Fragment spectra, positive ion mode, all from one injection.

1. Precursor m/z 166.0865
- High (>50%): 120.0809 [C8H10N+ loss of CH2O2]
- Mid (15-50%): 166.0871 [C9H12NO2+ precursor]
- Low (<15%): 80.0497,87.0443,93.0699 [C7H9+ loss of C2H3NO2],95.0492,103.0544 [C8H7+ loss of CH5NO2],107.0493 [C7H7O+ loss of C2H5NO],108.0445,110.0601,128.0457,131.0492 [C9H7O+ loss of H2O + NH3],136.0759,138.0553,138.0913,148.0759,149.0462,153.0408
Call: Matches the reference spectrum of Phenylalanine. Formula C9H11NO2, ion [M+H]+, structure NC(Cc1ccccc1)C(=O)O. Eluted at 300 s.

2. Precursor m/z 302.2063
- High (>50%): 72.0812 [C4H10N+],86.0966 [C5H12N+],185.1652 [C10H21N2O+]
- Mid (15-50%): 213.1601 [C11H21N2O2+ loss of C3H7NO2]
- Low (<15%): 70.0656 [C4H8N+],84.0810,102.0915 [C5H12NO+],116.0707 [C5H10NO2+],123.1169,130.0864,156.1135,159.1131,172.1084 [C7H14N3O2+],203.1394 [C9H19N2O3+ loss of C5H9NO]
Call: Likely formula C14H27N3O4 ([M+H]+, ion C14H28N3O4+). Likely class: Polypeptides. Estimated probability 0.97. Eluted at 307 s.

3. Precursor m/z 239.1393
- High (>50%): 151.0393 [C8H7O3+ loss of C4H12N2]
- Mid (15-50%): 222.1130 [C12H16NO3+ loss of NH3]
- Low (<15%): 72.0811 [C4H10N+],89.1075,141.0549,239.1394 [C12H19N2O3+ precursor]
Call: Likely formula C12H18N2O3 ([M+H]+, ion C12H19N2O3+). Estimated probability 1.00. Eluted at 312 s.
Structure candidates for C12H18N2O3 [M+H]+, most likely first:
  COc1cc(C(=O)NCCCCN)ccc1O (in silico): 0.21
  not listed: 0.79

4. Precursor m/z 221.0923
- High (>50%): 158.0603 [C10H8NO+ loss of CH5NO2],175.0869 [C10H11N2O+ loss of CH2O2]
- Mid (15-50%): 130.0653 [C9H8N+ loss of C2H5NO3],132.0445 [C8H6NO+ loss of C3H7NO2],157.0763 [C10H9N2+ loss of CH2O2 + H2O],221.0931 [C11H13N2O3+ precursor]
- Low (<15%): 82.0291,91.0543 [C7H7+],94.0651,136.0757,147.0921,176.0710,186.0553,204.0658
Call: Composition C11H13N2O3+; not identified further. Likely class: Indoles and derivatives. Estimated probability 1.00. Eluted at 314 s.

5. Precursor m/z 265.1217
- High (>50%): 116.0166 [C4H6NOS+],162.0223 [C5H8NO3S+]
- Mid (15-50%): 144.0117 [C5H6NO2S+],248.0954 [C10H18NO4S+ loss of NH3]
- Low (<15%): 76.0219,76.0396,84.0446,86.9901 [C3H3OS+],87.0806,88.0217,93.0701,112.0394,119.0527,127.0576,130.0500 [C5H8NO3+],145.0685 [C7H13OS+],230.0850 [C10H16NO3S+ loss of H2O + NH3],265.1229 [C10H21N2O4S+ precursor]
Call: Composition C10H21N2O4S+; not identified further. Likely class: Carboxylic acids and derivatives. Estimated probability 0.96. Eluted at 317 s.
Structure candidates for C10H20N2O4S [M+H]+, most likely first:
  3-methylbutanol-cysteinylglycinezwitterion, CC(C)(CCO)SCC(N)C(=O)NCC(=O)O: 0.17
  not listed: 0.83

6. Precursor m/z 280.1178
- High (>50%): 91.0544 [C7H7+],120.0810 [C8H10N+],175.0870,200.0710 [C12H10NO2+ loss of C2H8O3],234.1120 [C13H16NO3+ loss of CH2O2]
- Mid (15-50%): 87.0317,87.0555,103.0544 [C8H7+],130.0654 [C9H8N+],132.0810 [C9H10N+],166.0867 [C9H12NO2+],172.0761 [C11H10NO+],182.0604 [C12H8NO+ loss of C2H10O4],221.0927,246.0765 [C13H12NO4+ loss of CH6O],262.1075 [C14H16NO4+ loss of H2O],263.1029,280.1186 [C14H18NO5+ precursor]
Call: Best ion formula, uncertain: C14H18NO5+. Estimated probability 0.53. Eluted at 325 s.
Structure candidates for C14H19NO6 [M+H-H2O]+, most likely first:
  O=C(O)C(Cc1ccccc1)NCC(=O)C(O)C(O)CO: 0.27
  O=C(O)C(Cc1ccccc1)NCC1(O)OCC(O)C1O: 0.09
  not listed: 0.64

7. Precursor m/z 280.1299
- High (>50%): 91.0544 [C7H7+],120.0810 [C8H10N+],175.0870 [C10H11N2O+],200.0710 [C12H10NO2+ loss of CH8N2O2],234.1121,246.0765
- Mid (15-50%): 87.0317,87.0555 [C3H7N2O+],103.0544 [C8H7+],130.0655 [C9H8N+],131.0581,132.0811,166.0867 [C9H12NO2+],172.0761 [C11H10NO+],182.0606 [C12H8NO+ loss of CH10N2O3],221.0926 [C11H13N2O3+ loss of C2H5NO],262.1074,263.1029 [C13H15N2O4+ loss of NH3]
Call: [M+H]+ of C13H17N3O4. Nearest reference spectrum asparaginyl-phenylalanine, NC(=O)CC(N)C(=O)NC(Cc1ccccc1)C(=O)O; the fit is partial, so an isomer is as likely. Belongs to Organic acids and derivatives > Carboxylic acids and derivatives. Eluted at 325 s.

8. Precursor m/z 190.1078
- High (>50%): 84.0811 [C5H10N+],85.0651 [C5H9O+],102.0916 [C5H12NO+ loss of C3H4O3],144.1022 [C7H14NO2+ loss of CH2O2]
- Mid (15-50%): 148.0971 [C6H14NO3+ loss of C2H2O]
- Low (<15%): 70.0656,81.0338,88.0759,95.0492,112.0759,120.0808,126.0914,130.0865,131.0707,154.0873,162.0918,172.0980,190.1075 [C8H16NO4+ precursor]
Call: Composition C8H16NO4+; not identified further. Estimated probability 1.00. Eluted at 328 s.

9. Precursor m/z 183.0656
- High (>50%): 95.0493 [C6H7O+ loss of C3H4O3],109.0650 [C7H9O+ loss of C2H2O3],123.0442 [C7H7O2+ loss of C2H4O2],137.0600 [C8H9O2+ loss of CH2O2],141.0549 [C7H9O3+ loss of C2H2O],165.0551 [C9H9O3+ loss of H2O],183.0657 [C9H11O4+ precursor]
- Mid (15-50%): 81.0702 [C6H9+],85.0287 [C4H5O2+ loss of C5H6O2],99.0443 [C5H7O2+ loss of C4H4O2],101.0235 [C4H5O3+ loss of C5H6O],109.0287 [C6H5O2+ loss of C3H6O2],111.0442 [C6H7O2+ loss of C3H4O2],113.0599 [C6H9O2+ loss of C3H2O2],116.9664,155.0708 [C8H11O3+ loss of CO]
- Low (<15%): 81.0338 [C5H5O+],91.0544 [C7H7+ loss of C2H4O4]
Call: Likely formula C9H10O4 ([M+H]+, ion C9H11O4+). Estimated probability 0.85. Eluted at 333 s.
Structure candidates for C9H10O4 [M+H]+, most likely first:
  Hydroxyphenyllactic acid, O=C(O)C(O)Cc1ccc(O)cc1: 0.15
  not listed: 0.85

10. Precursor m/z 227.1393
- High (>50%): 86.0967 [C5H12N+],116.0709 [C5H10NO2+]
- Mid (15-50%): 70.0656 [C4H8N+]
- Low (<15%): 72.0812,84.0810,88.0395,127.0393,137.0600,141.0551,144.0661,155.0344,165.0547,169.0498,183.0666,187.0612,187.1080,201.1236,219.0187
Call: Composition C11H19N2O3+; not identified further. Likely class: Carboxylic acids and derivatives. Estimated probability 0.99. Eluted at 335 s.

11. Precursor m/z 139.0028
- High (>50%): 111.0079 [C5H3O3+ loss of CO]
- Mid (15-50%): 95.0494,121.0287,129.0185
- Low (<15%): 83.0494,91.0544,93.0336,93.0701,94.0654,96.0809,97.0286,97.0649,111.0443,111.0806,115.9702,121.0652,121.0755,139.0029 [C6H3O4+ precursor]
Call: Composition C6H3O4+; not identified further. Estimated probability 0.98. Eluted at 342 s.
Structure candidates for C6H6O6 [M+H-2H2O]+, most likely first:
  Aconitic acid, O=C(O)C=C(CC(=O)O)C(=O)O: 0.30
  not listed: 0.70

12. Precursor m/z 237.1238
- High (>50%): 120.0810 [C8H10N+],166.0867 [C9H12NO2+ loss of C3H5NO]
- Low (<15%): 84.0811,86.0966,103.0132,103.0542,107.0490,131.0495,132.9875,147.0031,148.0761,149.0600,191.0697,191.1184 [C11H15N2O+ loss of CH2O2],192.0658 [C10H10NO3+ loss of C2H7N],219.0644,237.1239 [C12H17N2O3+ precursor]
Call: Likely formula C12H16N2O3 ([M+H]+, ion C12H17N2O3+). Likely class: Carboxylic acids and derivatives. Estimated probability 0.98. Eluted at 345 s.

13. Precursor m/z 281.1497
- High (>50%): 72.0812 [C4H10N+],89.1075 [C4H13N2+],193.0499 [C10H9O4+ loss of C4H12N2]
- Mid (15-50%): 125.0600 [C7H9O2+],151.0393 [C8H7O3+],264.1234 [C14H18NO4+ loss of NH3],281.1497 [C14H21N2O4+ precursor]
- Low (<15%): 73.0652 [C4H9O+],86.0967,98.0602 [C5H8NO+],110.0365,120.0809 [C8H10N+],121.0844,140.0713,192.0658 [C10H10NO3+ loss of C4H11NO],235.1163,263.1107,263.1395
Call: Composition C14H21N2O4+; not identified further. Estimated probability 0.98. Eluted at 348 s.

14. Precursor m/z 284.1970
- High (>50%): 81.0450 [C4H5N2+],266.1866 [C14H24N3O2+ loss of H2O],284.1971 [C14H26N3O3+ precursor]
- Mid (15-50%): 107.0606 [C6H7N2+],124.0872 [C6H10N3+],125.0712 [C6H9N2O+],142.0978 [C6H12N3O+],248.1761 [C14H22N3O+ loss of 2 H2O]
- Low (<15%): 70.0656,80.0498,83.0606,84.0811,86.0966,95.0606 [C5H7N2+],99.0554,110.0711,150.0772,152.0569
Call: Likely formula C14H25N3O3 ([M+H]+, ion C14H26N3O3+). Estimated probability 1.00. Eluted at 349 s.
Structure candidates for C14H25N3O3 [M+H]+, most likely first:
  CCCCCC(O)CC(=O)NC(CO)Cc1cnc[nH]1 (in silico): 0.07
  CCC(O)CCCCC(=O)NC(CO)Cc1cnc[nH]1 (in silico): 0.03
  O=C(CCCCCCCO)NC(CO)Cc1cnc[nH]1 (in silico): 0.03
  not listed: 0.87

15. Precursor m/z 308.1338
- High (>50%): 86.0966 [C5H12N+],244.1181 [C11H18NO5+ loss of CH2O2 + H2O],272.1131 [C12H18NO6+ loss of 2 H2O]
- Mid (15-50%): 81.0337 [C5H5O+],97.0285 [C5H5O2+],128.1071 [C7H14NO+],164.1073 [C10H14NO+],210.1127 [C11H16NO3+ loss of CH6O5],226.1079 [C11H16NO4+ loss of CH6O4],262.1286 [C11H20NO6+ loss of CH2O2],272.1489,290.1234 [C12H20NO7+ loss of H2O],290.1597,308.1306
- Low (<15%): 84.0810 [C5H10N+],96.0446 [C5H6NO+],135.0806 [C9H11O+],146.1177 [C7H16NO2+]
Call: Likely formula C12H21NO8 ([M+H]+, ion C12H22NO8+). Estimated probability 0.74. Eluted at 350 s.
Structure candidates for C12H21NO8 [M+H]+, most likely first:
  CC(C)CC(NC(=O)C(O)C(O)C(O)C(O)C=O)C(=O)O (in silico): 0.06
  CC(C)CC(NC(=O)C1OC(O)C(O)C(O)C1O)C(=O)O (in silico): 0.05
  not listed: 0.89

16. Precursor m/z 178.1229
- High (>50%): 119.0493 [C8H7O+ loss of C3H9N],178.1228 [C11H16NO+ precursor]
- Mid (15-50%): 91.0543 [C7H7+ loss of C4H9NO],136.0758 [C8H10NO+ loss of C3H6]
- Low (<15%): 84.0810 [C5H10N+ loss of C6H6O],94.0653 [C6H8N+ loss of C5H8O],95.0492,108.0446,109.0285,110.0601,117.0698,122.0602 [C7H8NO+ loss of C4H8],122.0965 [C8H12N+ loss of C3H4O],132.0808 [C9H10N+ loss of C2H6O],146.0319,150.0550,150.0916 [C9H12NO+ loss of C2H4],160.0759
Call: Composition C11H16NO+; not identified further. Estimated probability 1.00. Eluted at 356 s.

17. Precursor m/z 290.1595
- High (>50%): 86.0966 [C5H12N+],272.1494 [C13H22NO5+ loss of H2O]
- Mid (15-50%): 97.0286 [C5H5O2+],102.0551 [C4H8NO2+],127.0391 [C6H7O3+],146.1178 [C7H16NO2+],212.1285 [C11H18NO3+ loss of C2H6O3],224.1286 [C12H18NO3+ loss of CH6O3],230.1391 [C11H20NO4+ loss of C2H4O2],290.1599 [C13H24NO6+ precursor]
- Low (<15%): 81.0338 [C5H5O+],85.0287 [C4H5O2+],87.0316,112.0395 [C5H6NO2+],128.0425,143.0580,161.0686,164.1074 [C10H14NO+]
Call: Best ion formula, uncertain: C13H24NO6+. Estimated probability 0.56. Eluted at 357 s.

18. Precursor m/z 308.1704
- High (>50%): 86.0966 [C5H12N+],272.1495 [C13H22NO5+ loss of 2 H2O],290.1599 [C13H24NO6+ loss of H2O]
- Mid (15-50%): 81.0338 [C5H5O+],97.0286 [C5H5O2+],102.0552 [C4H8NO2+],146.1179 [C7H16NO2+],164.1073 [C10H14NO+],210.1130 [C11H16NO3+ loss of C2H10O4],212.1285 [C11H18NO3+ loss of C2H8O4],224.1286 [C12H18NO3+ loss of CH8O4],230.1391 [C11H20NO4+ loss of C2H6O3],244.1182 [C11H18NO5+ loss of C2H8O2],262.1285 [C11H20NO6+ loss of C2H6O],272.1134,290.1238
- Low (<15%): 127.0392 [C6H7O3+],128.1072 [C7H14NO+]
Call: Likely formula C13H25NO7 ([M+H]+, ion C13H26NO7+). Estimated probability 0.85. Eluted at 358 s.
Structure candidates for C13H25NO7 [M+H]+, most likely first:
  COC(=O)C(CC(C)C)NCC(=O)C(O)C(O)C(O)CO (in silico): 0.08
  COC(=O)C(CC(C)C)NC(C=O)C(O)C(O)C(O)CO (in silico): 0.03
  not listed: 0.89

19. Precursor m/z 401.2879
- High (>50%): 86.0966 [C5H12N+],401.2879 [C18H37N6O4+ precursor]
- Mid (15-50%): 70.0655 [C4H8N+],72.0812 [C4H10N+],130.0865 [C6H12NO2+],172.1084 [C7H14N3O2+],185.1652 [C10H21N2O+]
- Low (<15%): 112.0871 [C5H10N3+],115.0870 [C5H11N2O+],142.0977 [C6H12N3O+],151.0392 [C8H7O3+],169.1340 [C9H17N2O+],189.1351 [C7H17N4O2+],197.1285 [C10H17N2O2+],213.1602 [C11H21N2O2+],215.1392 [C10H19N2O3+],271.1767 [C12H23N4O3+],384.2614 [C18H34N5O4+ loss of NH3]
Call: Likely formula C18H36N6O4 ([M+H]+, ion C18H37N6O4+). Likely class: Polypeptides. Estimated probability 0.96. Eluted at 359 s.

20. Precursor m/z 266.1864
- High (>50%): 266.1863 [C14H24N3O2+ precursor]
- Mid (15-50%): 81.0450 [C4H5N2+],107.0605 [C6H7N2+],125.0711 [C6H9N2O+],248.1759 [C14H22N3O+ loss of H2O]
- Low (<15%): 70.0655 [C4H8N+],80.0497 [C5H6N+],95.0605 [C5H7N2+],96.0809 [C6H10N+],99.0555 [C4H7N2O+],124.0871 [C6H10N3+],134.0967 [C9H12N+],142.0977 [C6H12N3O+],152.0703 [C8H10NO2+],166.0866 [C9H12NO2+],192.1022 [C11H14NO2+ loss of C3H10N2],202.1229 [C13H16NO+ loss of CH8N2O],220.1341 [C13H18NO2+ loss of CH6N2]
Call: Composition C14H24N3O2+; not identified further. Another ion of the same compound would help confirm this. Estimated probability 0.97. Eluted at 366 s.

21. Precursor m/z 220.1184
- High (>50%): 90.0551 [C3H8NO2+]
- Mid (15-50%): 116.0344 [C4H6NO3+ from *C(=O)NCCC(=O)O],124.0759 [C7H10NO+ loss of C2H8O4],184.0971 [C9H14NO3+ loss of 2 H2O],202.1076 [C9H16NO4+ loss of H2O],220.1182 [C9H18NO5+ precursor]
- Low (<15%): 70.0292 [C3H4NO+],72.0448 [C3H6NO+],73.0288 [C3H5O2+],84.0446,85.0650 [C5H9O+],95.0492 [C6H7O+],98.0238 [C4H4NO2+],103.0755 [C5H11O2+ from *C(O)C(C)(C)CO],113.0599 [C6H9O2+],142.0865 [C7H12NO2+ loss of C2H6O3],166.0864 [C9H12NO2+ loss of 3 H2O],174.1128 [C8H16NO3+ loss of CH2O2]
Call: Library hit: pantothenic acid; C9H17NO5; [M+H]+; CC(C)(CO)C(O)C(=O)NCCC(=O)O. Eluted at 374 s.

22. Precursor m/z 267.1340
- High (>50%): 74.0604 [C3H8NO+],120.0809 [C8H10N+ phenylalanine immonium]
- Mid (15-50%): 166.0866 [C9H12NO2+ from *NC(Cc1ccccc1)C(=O)O]
- Low (<15%): 81.0451,84.0446 [C4H6NO+],91.0542 [C7H7+ benzyl/tropylium],101.0711 [C4H9N2O+],125.0710,131.0491 [C9H7O+],149.0596 [C9H9O2+ from *C(Cc1ccccc1)C(=O)O],153.0549,158.0970 [C11H12N+],172.9527,177.0547,203.1180 [C12H15N2O+ loss of CH2O2 + H2O],221.1288 [C12H17N2O2+ loss of CH2O2],249.1239 [C13H17N2O3+ loss of H2O],267.1342 [C13H19N2O4+ precursor]
Call: Neutral formula C13H18N2O4 ([M+H]+); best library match H-Thr-Phe-OH, SMILES CC(O)C(N)C(=O)NC(Cc1ccccc1)C(=O)O. Belongs to Carboxylic acids and derivatives. Eluted at 380 s.

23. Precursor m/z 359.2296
- High (>50%): 72.0811 [C4H10N+],144.0658 [C6H10NO3+],161.0924 [C6H13N2O3+]
- Mid (15-50%): 84.0446 [C4H6NO+],86.0966 [C5H12N+],143.1181 [C7H15N2O+],171.1495 [C9H19N2O+]
- Low (<15%): 70.0654 [C4H8N+],84.0810 [C5H10N+],101.0711 [C4H9N2O+],116.0707 [C5H10NO2+],129.1022 [C6H13N2O+],133.0608,171.1131 [C8H15N2O2+],189.1236 [C8H17N2O3+],199.1441 [C10H19N2O2+],199.1808 [C11H23N2O+],260.1605 [C11H22N3O4+ loss of C5H9NO]
Call: Likely formula C16H30N4O5 ([M+H]+, ion C16H31N4O5+). Estimated probability 0.95. Eluted at 381 s.

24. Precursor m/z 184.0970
- High (>50%): 124.0759 [C7H10NO+ loss of C2H4O2],184.0972 [C9H14NO3+ precursor]
- Mid (15-50%): 138.0916 [C8H12NO+ loss of CH2O2],142.0867 [C7H12NO2+ loss of C2H2O],156.1022 [C8H14NO2+ loss of CO],166.0866 [C9H12NO2+ loss of H2O]
- Low (<15%): 70.0656 [C4H8N+],81.0337 [C5H5O+],83.0495 [C5H7O+],84.0448 [C4H6NO+],86.0603 [C4H8NO+ loss of C5H6O2],86.0967 [C5H12N+ loss of C4H2O3],87.0442 [C4H7O2+ loss of C5H7NO],95.0493 [C6H7O+ loss of C3H7NO2],96.0446 [C5H6NO+ loss of C4H8O2],96.0810 [C6H10N+ loss of C3H4O3],98.0603 [C5H8NO+ loss of C4H6O2],110.0605 [C6H8NO+ loss of C3H6O2]
Call: Composition C9H14NO3+; not identified further. Estimated probability 0.99. Eluted at 381 s.

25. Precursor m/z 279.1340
- High (>50%): 116.0707 [C5H10NO2+ from *N1CCCC1C(=O)O],136.0759 [C8H10NO+ tyrosine immonium]
- Mid (15-50%): 70.0655 [C4H8N+ pyrrolinium (proline/pyrrolidine immonium)]
- Low (<15%): 72.0811,76.0218,81.0701,84.0809,91.0543 [C7H7+ benzyl/tropylium],95.0856,114.0551 [C5H8NO2+ from *N1CCCC1C(=O)O],119.0493 [C8H7O+],121.0649 [C8H9O+],147.0443 [C9H7O2+],162.0225,179.0487,219.0578,262.1078 [C14H16NO4+ loss of NH3],279.1342 [C14H19N2O4+ precursor]
Call: Level 2: tyrosyl-proline | C14H18N2O4 | [M+H]+ | NC(Cc1ccc(O)cc1)C(=O)N1CCCC1C(=O)O. Class: Organic acids and derivatives / Carboxylic acids and derivatives. Eluted at 386 s.

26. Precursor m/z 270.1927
- High (>50%): 70.0655 [C4H8N+],157.1087 [C6H13N4O+],242.1978 [C11H24N5O+ loss of CO]
- Mid (15-50%): 112.0870 [C5H10N3+],138.1279 [C9H16N+],183.1495 [C10H19N2O+ loss of C2H5N3O],225.1714 [C11H21N4O+ loss of CH3NO],270.1928 [C12H24N5O2+ precursor]
- Low (<15%): 72.0811 [C4H10N+],84.0809 [C5H10N+],86.0966 [C5H12N+],98.0602 [C5H8NO+],113.0711 [C5H9N2O+],115.0867 [C5H11N2O+],140.0818 [C6H10N3O+],143.1179 [C7H15N2O+],211.1443 [C11H19N2O2+ loss of CH5N3],253.1665 [C12H21N4O2+ loss of NH3]
Call: Composition C12H24N5O2+; not identified further. Estimated probability 0.99. Eluted at 387 s.

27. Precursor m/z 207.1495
- High (>50%): 72.0812 [C4H10N+],190.1229 [C12H16NO+ loss of NH3]
- Mid (15-50%): 91.0544 [C7H7+],120.0810 [C8H10N+ loss of C4H9NO],207.1497 [C12H19N2O+ precursor]
- Low (<15%): 70.0655,84.0446,86.0968,136.0760,147.0443,148.0759,161.0597,189.1350
Call: Likely formula C12H18N2O ([M+H]+, ion C12H19N2O+). Likely class: Benzene and substituted derivatives. Estimated probability 1.00. Eluted at 388 s.
Structure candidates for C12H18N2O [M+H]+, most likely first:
  N-(4-aminobutyl)-2-phenylacetamide, NCCCCNC(=O)Cc1ccccc1 (in silico): 0.22
  not listed: 0.78

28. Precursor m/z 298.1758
- High (>50%): 81.0450 [C4H5N2+],280.1655 [C14H22N3O3+ loss of H2O],298.1759 [C14H24N3O4+ precursor]
- Mid (15-50%): 95.0605 [C5H7N2+],107.0605 [C6H7N2+],124.0871 [C6H10N3+],125.0711 [C6H9N2O+],142.0977 [C6H12N3O+],166.0726
- Low (<15%): 70.0655 [C4H8N+],83.0604,83.0858,130.0865,141.1026 [C7H13N2O+],167.0566,169.0973,227.1394,262.1550 [C14H20N3O2+ loss of 2 H2O]
Call: Likely formula C14H23N3O4 ([M+H]+, ion C14H24N3O4+). Estimated probability 0.85. Eluted at 390 s.
Structure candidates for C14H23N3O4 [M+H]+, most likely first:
  O=C(O)CCCCCCC(=O)NC(CO)Cc1cnc[nH]1 (in silico): 0.17
  not listed: 0.83

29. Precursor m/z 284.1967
- High (>50%): 81.0450 [C4H5N2+],266.1864 [C14H24N3O2+ loss of H2O],284.1967 [C14H26N3O3+ precursor]
- Mid (15-50%): 95.0605 [C5H7N2+],107.0604 [C6H7N2+],124.0871 [C6H10N3+],125.0711 [C6H9N2O+],142.0977 [C6H12N3O+],248.1758 [C14H22N3O+ loss of 2 H2O]
- Low (<15%): 80.0499,83.0606,83.0858,97.1012,142.1224
Call: Composition C14H26N3O3+; not identified further. Estimated probability 1.00. Eluted at 394 s.

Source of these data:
Organism or sample type: Solanum lycopersicum
MS platform: Q Exactive
Extract: methanol-water (1:1)
Material: Endocarp
Method: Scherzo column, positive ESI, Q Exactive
Data set: Tomato Endophyte Positive Mode
Accession: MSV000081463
